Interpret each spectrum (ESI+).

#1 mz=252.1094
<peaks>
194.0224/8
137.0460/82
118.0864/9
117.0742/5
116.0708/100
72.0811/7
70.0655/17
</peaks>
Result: Likely formula C10H13N5O3 ([M+H]+, ion C10H14N5O3+). tR 0.3 min.
Peak assignments: 137.0460: C5H5N4O+ | 116.0708: C5H10NO2+ | 72.0811: C4H10N+ | 70.0655: C4H8N+

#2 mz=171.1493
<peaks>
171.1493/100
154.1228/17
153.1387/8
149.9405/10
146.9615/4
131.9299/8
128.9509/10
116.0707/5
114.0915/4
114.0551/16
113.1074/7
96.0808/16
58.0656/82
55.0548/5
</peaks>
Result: Likely formula C9H18N2O ([M+H]+, ion C9H19N2O+). tR 0.3 min.
Peak assignments: 171.1493: precursor | 154.1228: C9H16NO+ loss of NH3 | 153.1387: C9H17N2+ loss of H2O | 114.0915: C6H12NO+ loss of C3H7N | 113.1074: C6H13N2+ loss of C3H6O | 96.0808: C6H10N+ loss of C3H9NO | 58.0656: C3H8N+ | 55.0548: C4H7+
Possible structures for C9H18N2O [M+H]+ (probability): CC1(C)CC(=NO)CC(C)(C)N1 (38%) | none of these (62%)

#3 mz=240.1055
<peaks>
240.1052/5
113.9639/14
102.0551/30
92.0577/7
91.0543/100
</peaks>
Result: Likely formula C12H17NO2S ([M+H]+, ion C12H18NO2S+). tR 0.4 min.
Peak assignments: 240.1052: precursor | 113.9639: C3NO2S+ | 102.0551: C4H8NO2+ | 91.0543: C7H7+

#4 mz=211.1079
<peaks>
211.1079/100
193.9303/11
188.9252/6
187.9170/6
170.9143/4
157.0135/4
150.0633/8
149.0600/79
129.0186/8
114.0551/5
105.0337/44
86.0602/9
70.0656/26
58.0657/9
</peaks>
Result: Ion formula C10H15N2O3+; adduct and structure open. tR 0.4 min.
Peak assignments: 211.1079: precursor | 149.0600: C9H9O2+ loss of CH6N2O | 114.0551: C5H8NO2+ loss of C5H7NO | 105.0337: C7H5O+ | 86.0602: C4H8NO+ | 70.0656: C4H8N+ | 58.0657: C3H8N+

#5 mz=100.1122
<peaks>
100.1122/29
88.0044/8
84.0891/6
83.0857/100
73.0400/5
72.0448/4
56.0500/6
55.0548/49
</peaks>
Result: Ion formula C6H14N+; adduct and structure open. tR 0.5 min.
Peak assignments: 100.1122: precursor | 83.0857: C6H11+ loss of NH3 | 56.0500: C3H6N+ loss of C3H8 | 55.0548: C4H7+ loss of C2H7N

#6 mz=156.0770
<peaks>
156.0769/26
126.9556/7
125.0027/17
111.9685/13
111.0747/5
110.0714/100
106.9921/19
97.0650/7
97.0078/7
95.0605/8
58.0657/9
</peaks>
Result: histidine, NC(Cc1c[nH]cn1)C(=O)O; C6H9N3O2, [M+H]+. No standard was run. tR 0.5 min.
Peak assignments: 156.0769: precursor | 110.0714: C5H8N3+ histidine immonium | 95.0605: C5H7N2+ loss of CH3NO2 | 58.0657: C3H8N+ loss of C3H2N2O2
Possible structures for C6H9N3O2 [M+H]+ (probability): histidine, NC(Cc1c[nH]cn1)C(=O)O (91%) | none of these (9%)

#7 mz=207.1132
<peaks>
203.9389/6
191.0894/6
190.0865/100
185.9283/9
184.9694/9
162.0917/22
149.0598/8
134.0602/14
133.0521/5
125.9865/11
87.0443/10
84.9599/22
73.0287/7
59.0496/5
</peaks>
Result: Ion formula C11H15N2O2+; adduct and structure open. tR 0.7 min.
Peak assignments: 190.0865: C11H12NO2+ loss of NH3 | 162.0917: C10H12NO+ loss of CH3NO | 149.0598: C9H9O2+ loss of C2H6N2 | 134.0602: C8H8NO+ loss of C3H7NO | 87.0443: C4H7O2+ | 73.0287: C3H5O2+ | 59.0496: C3H7O+

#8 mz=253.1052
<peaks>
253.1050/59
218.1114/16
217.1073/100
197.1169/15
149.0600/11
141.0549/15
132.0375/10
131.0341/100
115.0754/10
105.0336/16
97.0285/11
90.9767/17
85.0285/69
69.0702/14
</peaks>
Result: Likely formula C11H18O5 ([M+Na]+, ion C11H18NaO5+). Another ion of the same compound would help confirm this. tR 2.0 min.
Peak assignments: 253.1050: precursor | 217.1073: C10H17O5+ loss of CHNa | 149.0600: C9H9O2+ | 141.0549: C7H9O3+ | 131.0341: C5H7O4+ | 115.0754: C6H11O2+ | 105.0336: C7H5O+ | 97.0285: C5H5O2+ | 85.0285: C4H5O2+ | 69.0702: C5H9+

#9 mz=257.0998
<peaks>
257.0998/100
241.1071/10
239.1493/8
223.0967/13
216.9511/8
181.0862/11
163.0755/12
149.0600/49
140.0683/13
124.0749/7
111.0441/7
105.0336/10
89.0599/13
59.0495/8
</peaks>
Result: Likely formula C10H18O6 ([M+Na]+, ion C10H18NaO6+). Another ion of the same compound would help confirm this. tR 2.0 min.
Peak assignments: 257.0998: precursor | 181.0862: C10H13O3+ loss of H5NaO3 | 163.0755: C10H11O2+ loss of H7NaO4 | 149.0600: C9H9O2+ | 111.0441: C6H7O2+ | 105.0336: C7H5O+ | 89.0599: C4H9O2+ | 59.0495: C3H7O+

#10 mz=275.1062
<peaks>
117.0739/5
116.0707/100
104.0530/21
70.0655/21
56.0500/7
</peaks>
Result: Likely formula C11H18N2O4S ([M+H]+, ion C11H19N2O4S+). tR 2.2 min.
Peak assignments: 116.0707: C5H10NO2+ | 104.0530: C4H10NS+ | 70.0655: C4H8N+ | 56.0500: C3H6N+
Possible structures for C11H18N2O4S [M+H]+ (probability): CSCCC(NC=O)C(=O)N1CCCC1C(=O)O (in silico) (23%) | none of these (77%)

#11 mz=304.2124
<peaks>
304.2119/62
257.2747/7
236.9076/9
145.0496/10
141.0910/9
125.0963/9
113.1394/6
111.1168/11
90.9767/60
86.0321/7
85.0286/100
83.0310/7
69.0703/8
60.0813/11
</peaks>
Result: Level 3: CAR 8:0;O | C15H29NO5 | [M+H]+. tR 2.6 min.
Peak assignments: 304.2119: precursor | 145.0496: C6H9O4+ | 141.0910: C8H13O2+ | 125.0963: C8H13O+ | 111.1168: C8H15+ | 85.0286: C4H5O2+ | 69.0703: C5H9+ | 60.0813: C3H10N+

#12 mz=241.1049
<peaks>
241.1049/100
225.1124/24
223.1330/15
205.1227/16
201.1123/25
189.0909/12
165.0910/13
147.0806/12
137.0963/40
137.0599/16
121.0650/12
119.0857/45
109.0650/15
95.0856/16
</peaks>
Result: Likely formula C10H18O5 ([M+Na]+, ion C10H18NaO5+). Another ion of the same compound would help confirm this. tR 2.7 min.
Peak assignments: 241.1049: precursor | 201.1123: C10H17O4+ loss of HNaO | 165.0910: C10H13O2+ loss of H5NaO3 | 147.0806: C10H11O+ loss of H7NaO4 | 137.0963: C9H13O+ | 137.0599: C8H9O2+ | 121.0650: C8H9O+ | 119.0857: C9H11+ | 109.0650: C7H9O+ | 95.0856: C7H11+

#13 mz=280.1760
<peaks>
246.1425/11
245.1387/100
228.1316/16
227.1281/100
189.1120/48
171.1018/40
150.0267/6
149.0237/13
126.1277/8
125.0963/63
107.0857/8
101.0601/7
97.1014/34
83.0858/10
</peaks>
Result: Likely formula C12H22O6 ([M+NH4]+, ion C12H26NO6+). tR 2.8 min.
Peak assignments: 245.1387: C12H21O5+ loss of H2O + NH3 | 227.1281: C12H19O4+ loss of 2 H2O + NH3 | 189.1120: C9H17O4+ loss of C3H9NO2 | 171.1018: C9H15O3+ | 125.0963: C8H13O+ | 107.0857: C8H11+ | 101.0601: C5H9O2+ | 97.1014: C7H13+ | 83.0858: C6H11+

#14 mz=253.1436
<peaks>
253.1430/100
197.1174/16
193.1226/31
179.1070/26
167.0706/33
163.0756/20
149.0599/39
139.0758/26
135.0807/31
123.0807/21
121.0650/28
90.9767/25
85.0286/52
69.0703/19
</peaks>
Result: Ion formula C14H21O4+; adduct and structure open. tR 2.9 min.
Peak assignments: 253.1430: precursor | 197.1174: C11H17O3+ loss of C3H4O | 193.1226: C12H17O2+ loss of C2H4O2 | 179.1070: C11H15O2+ loss of C3H6O2 | 167.0706: C9H11O3+ loss of C5H10O | 163.0756: C10H11O2+ loss of C4H10O2 | 149.0599: C9H9O2+ | 139.0758: C8H11O2+ | 135.0807: C9H11O+ | 123.0807: C8H11O+ | 121.0650: C8H9O+ | 85.0286: C4H5O2+ | 69.0703: C5H9+

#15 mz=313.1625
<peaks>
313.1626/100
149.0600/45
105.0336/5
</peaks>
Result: Likely formula C14H26O6 ([M+Na]+, ion C14H26NaO6+). Another ion of the same compound would help confirm this. tR 2.9 min.
Peak assignments: 313.1626: precursor | 149.0600: C9H9O2+ | 105.0336: C7H5O+

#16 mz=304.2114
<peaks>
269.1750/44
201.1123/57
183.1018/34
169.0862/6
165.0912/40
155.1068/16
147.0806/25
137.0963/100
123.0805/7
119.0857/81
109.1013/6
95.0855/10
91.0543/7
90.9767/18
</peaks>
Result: Likely formula C15H26O5 ([M+NH4]+, ion C15H30NO5+). tR 3.1 min.
Peak assignments: 269.1750: C15H25O4+ loss of H2O + NH3 | 201.1123: C10H17O4+ | 165.0912: C10H13O2+ | 155.1068: C9H15O2+ | 147.0806: C10H11O+ | 137.0963: C9H13O+ | 123.0805: C8H11O+ | 119.0857: C9H11+ | 109.1013: C8H13+ | 95.0855: C7H11+ | 91.0543: C7H7+

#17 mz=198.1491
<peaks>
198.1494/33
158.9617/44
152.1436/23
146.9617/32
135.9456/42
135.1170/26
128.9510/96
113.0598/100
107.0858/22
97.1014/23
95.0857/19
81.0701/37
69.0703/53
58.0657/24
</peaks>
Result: Ion formula C11H20NO2+; adduct and structure open. tR 3.1 min.
Peak assignments: 198.1494: precursor | 152.1436: C10H18N+ loss of CH2O2 | 135.1170: C10H15+ loss of CH5NO2 | 113.0598: C6H9O2+ loss of C5H11N | 107.0858: C8H11+ loss of C3H9NO2 | 97.1014: C7H13+ | 95.0857: C7H11+ | 81.0701: C6H9+ | 69.0703: C5H9+ | 58.0657: C3H8N+

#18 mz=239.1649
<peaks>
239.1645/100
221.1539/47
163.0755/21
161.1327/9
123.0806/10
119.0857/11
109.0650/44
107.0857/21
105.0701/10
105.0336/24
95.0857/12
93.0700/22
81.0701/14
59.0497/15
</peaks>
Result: Ion formula C14H23O3+; adduct and structure open. tR 3.7 min.
Peak assignments: 239.1645: precursor | 221.1539: C14H21O2+ loss of H2O | 161.1327: C12H17+ loss of C2H6O3 | 123.0806: C8H11O+ | 119.0857: C9H11+ | 109.0650: C7H9O+ | 107.0857: C8H11+ | 105.0701: C8H9+ | 105.0336: C7H5O+ | 95.0857: C7H11+ | 93.0700: C7H9+ | 81.0701: C6H9+ | 59.0497: C3H7O+

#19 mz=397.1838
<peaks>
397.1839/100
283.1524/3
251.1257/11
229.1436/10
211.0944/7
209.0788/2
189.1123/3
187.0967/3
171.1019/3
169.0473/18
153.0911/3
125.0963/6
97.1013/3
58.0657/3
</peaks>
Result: Likely formula C18H30O8 ([M+Na]+, ion C18H30NaO8+). Likely class: Carboxylic acids and derivatives. tR 3.9 min.
Peak assignments: 397.1839: precursor | 283.1524: C13H24NaO5+ | 251.1257: C12H20NaO4+ | 229.1436: C12H21O4+ | 211.0944: C9H16NaO4+ | 209.0788: C9H14NaO4+ | 189.1123: C9H17O4+ | 187.0967: C9H15O4+ | 171.1019: C9H15O3+ | 169.0473: C6H10NaO4+ | 153.0911: C9H13O2+ | 125.0963: C8H13O+ | 97.1013: C7H13+
Possible structures for C18H30O8 [M+Na]+ (probability): CC(COC(=O)CCCCC(=O)O)OC(=O)CCCCCCCC(=O)O (in silico) (7%) | CC(COC(=O)CCCCCCCC(=O)O)OC(=O)CCCCC(=O)O (in silico) (3%) | none of these (90%)

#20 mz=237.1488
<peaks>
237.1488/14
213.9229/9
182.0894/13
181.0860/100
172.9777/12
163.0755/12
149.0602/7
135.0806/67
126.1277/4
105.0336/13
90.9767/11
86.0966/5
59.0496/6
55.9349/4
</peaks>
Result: Likely formula C14H20O3 ([M+H]+, ion C14H21O3+). tR 4.0 min.
Peak assignments: 237.1488: precursor | 181.0860: C10H13O3+ loss of C4H8 | 163.0755: C10H11O2+ loss of C4H10O | 149.0602: C9H9O2+ loss of C5H12O | 135.0806: C9H11O+ | 105.0336: C7H5O+ | 59.0496: C3H7O+

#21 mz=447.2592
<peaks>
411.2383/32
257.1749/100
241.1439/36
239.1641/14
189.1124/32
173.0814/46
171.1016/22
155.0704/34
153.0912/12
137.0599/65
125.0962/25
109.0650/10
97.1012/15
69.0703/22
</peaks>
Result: Likely formula C22H38O9 ([M+H]+, ion C22H39O9+). tR 4.0 min.
Peak assignments: 411.2383: C22H35O7+ loss of 2 H2O | 257.1749: C14H25O4+ | 241.1439: C13H21O4+ | 239.1641: C14H23O3+ | 189.1124: C9H17O4+ | 173.0814: C8H13O4+ | 171.1016: C9H15O3+ | 155.0704: C8H11O3+ | 153.0912: C9H13O2+ | 137.0599: C8H9O2+ | 125.0962: C8H13O+ | 109.0650: C7H9O+ | 97.1012: C7H13+ | 69.0703: C5H9+

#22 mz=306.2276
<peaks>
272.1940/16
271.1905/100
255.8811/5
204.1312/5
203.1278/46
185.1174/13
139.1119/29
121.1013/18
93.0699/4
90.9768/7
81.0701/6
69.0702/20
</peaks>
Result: Likely formula C15H28O5 ([M+NH4]+, ion C15H32NO5+). tR 4.0 min.
Peak assignments: 271.1905: C15H27O4+ loss of H2O + NH3 | 203.1278: C10H19O4+ | 139.1119: C9H15O+ | 121.1013: C9H13+ | 93.0699: C7H9+ | 81.0701: C6H9+ | 69.0702: C5H9+
Possible structures for C15H28O5 [M+NH4]+ (probability): neopentyl glycol sebacate, CC(C)(CO)COC(=O)CCCCCCCCC(=O)O (44%) | none of these (56%)

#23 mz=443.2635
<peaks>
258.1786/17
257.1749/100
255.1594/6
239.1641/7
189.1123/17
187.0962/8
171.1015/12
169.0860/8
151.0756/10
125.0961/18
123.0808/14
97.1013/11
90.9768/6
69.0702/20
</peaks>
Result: Ion formula C23H39O8+; adduct and structure open. tR 4.1 min.
Peak assignments: 257.1749: C14H25O4+ | 255.1594: C14H23O4+ | 239.1641: C14H23O3+ | 189.1123: C9H17O4+ | 187.0962: C9H15O4+ | 171.1015: C9H15O3+ | 169.0860: C9H13O3+ | 151.0756: C9H11O2+ | 125.0961: C8H13O+ | 123.0808: C8H11O+ | 97.1013: C7H13+ | 69.0702: C5H9+

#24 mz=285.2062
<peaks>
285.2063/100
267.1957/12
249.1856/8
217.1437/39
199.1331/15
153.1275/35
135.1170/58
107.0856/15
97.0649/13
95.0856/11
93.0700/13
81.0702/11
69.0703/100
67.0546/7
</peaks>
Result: Likely formula C16H28O4 ([M+H]+, ion C16H29O4+). tR 4.3 min.
Peak assignments: 285.2063: precursor | 267.1957: C16H27O3+ loss of H2O | 249.1856: C16H25O2+ loss of 2 H2O | 217.1437: C11H21O4+ loss of C5H8 | 199.1331: C11H19O3+ loss of C5H10O | 153.1275: C10H17O+ | 135.1170: C10H15+ | 107.0856: C8H11+ | 97.0649: C6H9O+ | 95.0856: C7H11+ | 93.0700: C7H9+ | 81.0702: C6H9+ | 69.0703: C5H9+ | 67.0546: C5H7+
Possible structures for C16H28O4 [M+H]+ (probability): 3,3-dimethyl-1,5-dioxacyclohexadecane-6,16-dione, CC1(C)COC(=O)CCCCCCCCCC(=O)OC1 (24%) | 1,7-dioxacyclooctadecane-8,18-dione, O=C1CCCCCCCCCC(=O)OCCCCCO1 (22%) | none of these (54%)

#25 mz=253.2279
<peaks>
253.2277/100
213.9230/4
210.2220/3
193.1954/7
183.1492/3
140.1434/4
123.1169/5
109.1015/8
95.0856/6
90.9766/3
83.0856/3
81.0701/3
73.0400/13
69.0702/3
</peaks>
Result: Ion formula C15H29N2O+; adduct and structure open. tR 4.8 min.
Peak assignments: 253.2277: precursor | 210.2220: C14H28N+ loss of HNCO | 193.1954: C14H25+ loss of CH4N2O | 183.1492: C10H19N2O+ loss of C5H10 | 140.1434: C9H18N+ | 123.1169: C9H15+ | 109.1015: C8H13+ | 95.0856: C7H11+ | 83.0856: C6H11+ | 81.0701: C6H9+ | 73.0400: C2H5N2O+ | 69.0702: C5H9+

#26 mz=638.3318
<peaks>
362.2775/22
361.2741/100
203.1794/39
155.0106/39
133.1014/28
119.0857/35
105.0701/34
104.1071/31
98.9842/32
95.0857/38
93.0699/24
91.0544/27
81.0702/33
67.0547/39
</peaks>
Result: Ion formula C29H53NO12P+; adduct and structure open. tR 5.1 min.
Peak assignments: 361.2741: C23H37O3+ | 203.1794: C15H23+ | 155.0106: C3H8O5P+ | 133.1014: C10H13+ | 119.0857: C9H11+ | 105.0701: C8H9+ | 98.9842: H4O4P+ | 95.0857: C7H11+ | 93.0699: C7H9+ | 91.0544: C7H7+ | 81.0702: C6H9+ | 67.0547: C5H7+

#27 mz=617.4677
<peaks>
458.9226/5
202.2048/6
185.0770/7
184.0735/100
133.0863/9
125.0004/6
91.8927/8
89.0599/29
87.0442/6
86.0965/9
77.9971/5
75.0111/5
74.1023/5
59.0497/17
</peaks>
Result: SM 28:2;O2, C33H65N2O6P, [M+H]+; sphingomyelin by its class-specific fragments. Only the total of carbons and double bonds is known. tR 5.7 min.
Peak assignments: 184.0735: C5H15NO4P+ | 125.0004: C2H6O4P+ | 87.0442: C4H7O2+ | 86.0965: C5H12N+ | 77.9971: C4NO+ | 59.0497: C3H7O+

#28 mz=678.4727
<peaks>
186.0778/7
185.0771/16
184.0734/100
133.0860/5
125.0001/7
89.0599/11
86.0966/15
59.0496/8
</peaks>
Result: Ion formula C35H69NO9P+; adduct and structure open. Likely class: Glycerophospholipids. tR 5.9 min.
Peak assignments: 184.0734: C5H15NO4P+ | 125.0001: C2H6O4P+ | 86.0966: C5H12N+ | 59.0496: C3H7O+

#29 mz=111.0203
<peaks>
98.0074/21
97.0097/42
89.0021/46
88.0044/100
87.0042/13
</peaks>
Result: Unknown. tR 6.2 min.

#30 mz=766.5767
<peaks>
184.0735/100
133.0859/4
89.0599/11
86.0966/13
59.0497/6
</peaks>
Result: [M+H]+ of PC O-36:5, C44H80NO7P (rule-based lipid annotation). Only the total of carbons and double bonds is known. tR 6.3 min.
Peak assignments: 184.0735: C5H15NO4P+ | 86.0966: C5H12N+ | 59.0497: C3H7O+

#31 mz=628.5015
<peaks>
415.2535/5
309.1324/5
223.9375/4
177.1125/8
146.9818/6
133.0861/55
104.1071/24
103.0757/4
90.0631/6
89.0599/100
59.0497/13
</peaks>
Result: Ion formula C32H70NO10+; adduct and structure open. tR 6.3 min.
Peak assignments: 415.2535: C18H39O10+ | 177.1125: C8H17O4+ | 133.0861: C6H13O3+ | 103.0757: C5H11O2+ | 89.0599: C4H9O2+ | 59.0497: C3H7O+

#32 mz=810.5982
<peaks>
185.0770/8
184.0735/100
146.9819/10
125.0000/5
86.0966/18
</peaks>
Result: Likely formula C46H84NO8P ([M+H]+, ion C46H85NO8P+). tR 6.5 min.
Peak assignments: 184.0735: C5H15NO4P+ | 125.0000: C2H6O4P+ | 86.0966: C5H12N+

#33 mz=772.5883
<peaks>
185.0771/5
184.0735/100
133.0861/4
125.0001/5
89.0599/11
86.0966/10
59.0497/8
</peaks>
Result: Ion formula C43H83NO8P+; adduct and structure open. tR 6.7 min.
Peak assignments: 184.0735: C5H15NO4P+ | 125.0001: C2H6O4P+ | 86.0966: C5H12N+ | 59.0497: C3H7O+

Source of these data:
Organism or sample type: Mus musculus
Instrument: Q Exactive
Method: C18 positive mode DDA Q Exactive
Material: serum
Title: Maternal Infant Mouse Antibiotics
